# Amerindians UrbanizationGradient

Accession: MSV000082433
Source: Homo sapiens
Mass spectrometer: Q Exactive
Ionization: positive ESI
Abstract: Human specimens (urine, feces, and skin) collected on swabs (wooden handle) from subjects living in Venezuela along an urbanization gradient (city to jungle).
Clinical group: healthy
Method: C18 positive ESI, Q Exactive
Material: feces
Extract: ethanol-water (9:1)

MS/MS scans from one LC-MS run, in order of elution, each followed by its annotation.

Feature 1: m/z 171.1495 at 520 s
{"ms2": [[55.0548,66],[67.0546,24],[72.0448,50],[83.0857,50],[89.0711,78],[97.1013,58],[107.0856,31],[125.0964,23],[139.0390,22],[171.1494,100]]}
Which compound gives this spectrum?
Ion formula C9H19N2O+; adduct and structure open.
Annotated peaks: m/z 171.1494 C9H19N2O+ precursor; m/z 107.0856 C8H11+ (loss of CH8N2O); m/z 97.1013 C7H13+ (loss of C2H6N2O); m/z 89.0711 C3H9N2O+ (loss of C6H10); m/z 83.0857 C6H11+ (loss of C3H8N2O); m/z 72.0448 C3H6NO+ (loss of C6H13N); m/z 67.0546 C5H7+; m/z 55.0548 C4H7+

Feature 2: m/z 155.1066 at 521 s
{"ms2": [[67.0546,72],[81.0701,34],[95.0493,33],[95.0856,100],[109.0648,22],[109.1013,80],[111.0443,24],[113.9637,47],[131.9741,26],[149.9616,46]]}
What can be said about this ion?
Ion formula C9H15O2+; adduct and structure open.
Annotated peaks: m/z 111.0443 C6H7O2+ (loss of C3H8); m/z 109.1013 C8H13+ (loss of CH2O2); m/z 109.0648 C7H9O+ (loss of C2H6O); m/z 95.0856 C7H11+ (loss of C2H4O2); m/z 95.0493 C6H7O+ (loss of C3H8O); m/z 81.0701 C6H9+ (loss of C3H6O2); m/z 67.0546 C5H7+ (loss of C4H8O2)
Candidates, with the chance of each: 5-pentyl-3H-furan-2-one, CCCCCC1=CCC(=O)O1 as [M+H]+: 5%; 4-oxononanoic acid, CCCCCC(=O)CCC(=O)O as [M+H-H2O]+: 5%; not listed: 90%

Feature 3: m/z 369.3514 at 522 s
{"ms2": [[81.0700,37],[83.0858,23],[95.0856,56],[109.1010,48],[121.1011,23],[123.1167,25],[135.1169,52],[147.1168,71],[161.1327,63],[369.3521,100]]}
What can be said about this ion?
Ion formula C27H45+; adduct and structure open. Likely class: Steroids and steroid derivatives.
Annotated peaks: m/z 369.3521 C27H45+ precursor; m/z 161.1327 C12H17+; m/z 147.1168 C11H15+; m/z 135.1169 C10H15+; m/z 123.1167 C9H15+; m/z 109.1010 C8H13+; m/z 95.0856 C7H11+; m/z 83.0858 C6H11+; m/z 81.0700 C6H9+

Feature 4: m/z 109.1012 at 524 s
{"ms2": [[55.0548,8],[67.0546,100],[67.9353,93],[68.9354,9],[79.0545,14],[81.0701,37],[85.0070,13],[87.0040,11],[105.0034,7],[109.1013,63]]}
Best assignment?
Ion formula C8H13+; adduct and structure open.
Annotated peaks: m/z 109.1013 C8H13+ precursor; m/z 81.0701 C6H9+ (loss of C2H4); m/z 79.0545 C6H7+ (loss of C2H6); m/z 67.0546 C5H7+ (loss of C3H6); m/z 55.0548 C4H7+ (loss of C4H6)
Candidates for C8H12 [M+H]+, with the chance of each: 4-Vinylcyclohexene, C=CC1CC=CCC1: 6%; 1,3-Octadiene, C1=CCCCCC=C1: 4%; not listed: 90%

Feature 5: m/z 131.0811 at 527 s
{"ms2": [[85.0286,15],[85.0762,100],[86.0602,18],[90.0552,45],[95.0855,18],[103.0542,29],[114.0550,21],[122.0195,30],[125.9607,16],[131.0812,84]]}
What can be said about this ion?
Ion formula C5H11N2O2+; adduct and structure open. Likely class: Carboxylic acids and derivatives.
Annotated peaks: m/z 131.0812 C5H11N2O2+ precursor; m/z 114.0550 C5H8NO2+ (loss of NH3); m/z 90.0552 C3H8NO2+ (loss of C2H3N); m/z 86.0602 C4H8NO+ (loss of CH3NO); m/z 85.0762 C4H9N2+ (loss of CH2O2); m/z 85.0286 C4H5O2+ (loss of CH6N2)

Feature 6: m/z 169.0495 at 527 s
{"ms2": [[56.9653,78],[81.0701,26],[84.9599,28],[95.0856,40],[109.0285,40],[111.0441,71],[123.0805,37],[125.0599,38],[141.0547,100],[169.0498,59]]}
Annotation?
C8H9O4+; most likely C8H8O4 as [M+H]+. No structure assigned.
Annotated peaks: m/z 169.0498 C8H9O4+ precursor; m/z 141.0547 C7H9O3+ (loss of CO); m/z 125.0599 C7H9O2+ (loss of CO2); m/z 111.0441 C6H7O2+ (loss of C2H2O2); m/z 109.0285 C6H5O2+ (loss of C2H4O2); m/z 81.0701 C6H9+ (loss of C2O4)

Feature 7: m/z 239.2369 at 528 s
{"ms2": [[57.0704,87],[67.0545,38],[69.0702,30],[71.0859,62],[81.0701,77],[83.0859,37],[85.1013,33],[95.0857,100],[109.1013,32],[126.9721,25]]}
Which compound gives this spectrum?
Ion formula C16H31O+; adduct and structure open. Likely class: Fatty Acyls.
Annotated peaks: m/z 109.1013 C8H13+; m/z 95.0857 C7H11+; m/z 85.1013 C6H13+; m/z 83.0859 C6H11+; m/z 81.0701 C6H9+; m/z 71.0859 C5H11+; m/z 69.0702 C5H9+; m/z 67.0545 C5H7+; m/z 57.0704 C4H9+

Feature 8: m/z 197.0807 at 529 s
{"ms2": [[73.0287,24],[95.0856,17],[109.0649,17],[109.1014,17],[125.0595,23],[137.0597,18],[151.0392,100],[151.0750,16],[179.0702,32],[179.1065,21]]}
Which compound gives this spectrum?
C10H13O4+; most likely C10H12O4 as [M+H]+. No structure assigned.
Annotated peaks: m/z 179.0702 C10H11O3+ (loss of H2O); m/z 151.0750 C9H11O2+ (loss of CH2O2); m/z 151.0392 C8H7O3+ (loss of C2H6O); m/z 137.0597 C8H9O2+ (loss of C2H4O2); m/z 125.0595 C7H9O2+ (loss of C3H4O2); m/z 109.1014 C8H13+ (loss of C2O4); m/z 109.0649 C7H9O+ (loss of C3H4O3); m/z 95.0856 C7H11+; m/z 73.0287 C3H5O2+

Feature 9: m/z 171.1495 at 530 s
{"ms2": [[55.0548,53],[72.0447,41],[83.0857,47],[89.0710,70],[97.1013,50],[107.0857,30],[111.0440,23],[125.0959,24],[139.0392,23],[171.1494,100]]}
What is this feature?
Ion formula C9H19N2O+; adduct and structure open.
Annotated peaks: m/z 171.1494 C9H19N2O+ precursor; m/z 107.0857 C8H11+ (loss of CH8N2O); m/z 97.1013 C7H13+ (loss of C2H6N2O); m/z 89.0710 C3H9N2O+ (loss of C6H10); m/z 83.0857 C6H11+ (loss of C3H8N2O); m/z 72.0447 C3H6NO+ (loss of C6H13N); m/z 55.0548 C4H7+

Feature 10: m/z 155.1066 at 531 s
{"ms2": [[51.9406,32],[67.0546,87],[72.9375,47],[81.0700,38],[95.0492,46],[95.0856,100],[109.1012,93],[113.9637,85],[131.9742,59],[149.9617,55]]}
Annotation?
Ion formula C9H15O2+; adduct and structure open.
Annotated peaks: m/z 109.1012 C8H13+ (loss of CH2O2); m/z 95.0856 C7H11+ (loss of C2H4O2); m/z 95.0492 C6H7O+ (loss of C3H8O); m/z 81.0700 C6H9+ (loss of C3H6O2); m/z 67.0546 C5H7+ (loss of C4H8O2)
Candidates, with the chance of each: 5-pentyl-3H-furan-2-one, CCCCCC1=CCC(=O)O1 as [M+H]+: 5%; 4-oxononanoic acid, CCCCCC(=O)CCC(=O)O as [M+H-H2O]+: 5%; not listed: 90%

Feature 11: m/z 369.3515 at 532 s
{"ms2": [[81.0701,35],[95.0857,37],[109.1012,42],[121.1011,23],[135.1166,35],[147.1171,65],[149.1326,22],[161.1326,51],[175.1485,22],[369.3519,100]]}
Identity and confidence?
Ion formula C27H45+; adduct and structure open. Likely class: Steroids and steroid derivatives.
Annotated peaks: m/z 369.3519 C27H45+ precursor; m/z 175.1485 C13H19+; m/z 161.1326 C12H17+; m/z 149.1326 C11H17+; m/z 147.1171 C11H15+; m/z 135.1166 C10H15+; m/z 109.1012 C8H13+; m/z 95.0857 C7H11+; m/z 81.0701 C6H9+

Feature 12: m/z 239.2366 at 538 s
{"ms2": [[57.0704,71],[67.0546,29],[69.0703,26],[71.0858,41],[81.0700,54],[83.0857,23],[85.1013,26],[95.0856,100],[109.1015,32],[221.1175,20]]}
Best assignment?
Ion formula C16H31O+; adduct and structure open. Likely class: Fatty Acyls.
Annotated peaks: m/z 109.1015 C8H13+; m/z 95.0856 C7H11+; m/z 85.1013 C6H13+; m/z 83.0857 C6H11+; m/z 81.0700 C6H9+; m/z 71.0858 C5H11+; m/z 69.0703 C5H9+; m/z 67.0546 C5H7+; m/z 57.0704 C4H9+

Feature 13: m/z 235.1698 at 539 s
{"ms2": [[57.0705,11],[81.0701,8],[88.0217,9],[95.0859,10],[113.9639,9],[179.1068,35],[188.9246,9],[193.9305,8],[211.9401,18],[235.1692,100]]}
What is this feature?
Ion formula C15H23O2+; adduct and structure open.
Annotated peaks: m/z 235.1692 C15H23O2+ precursor; m/z 179.1068 C11H15O2+ (loss of C4H8); m/z 95.0859 C7H11+; m/z 81.0701 C6H9+; m/z 57.0705 C4H9+
Candidates for C15H22O2 [M+H]+, with the chance of each: 3,5-Ditert-butyl-4-hydroxybenzaldehyde, CC(C)(C)c1cc(C=O)cc(C(C)(C)C)c1O: 12%; C=C1CCC=C(C=O)CCC(C(=C)C)CC1O: 6%; not listed: 82%
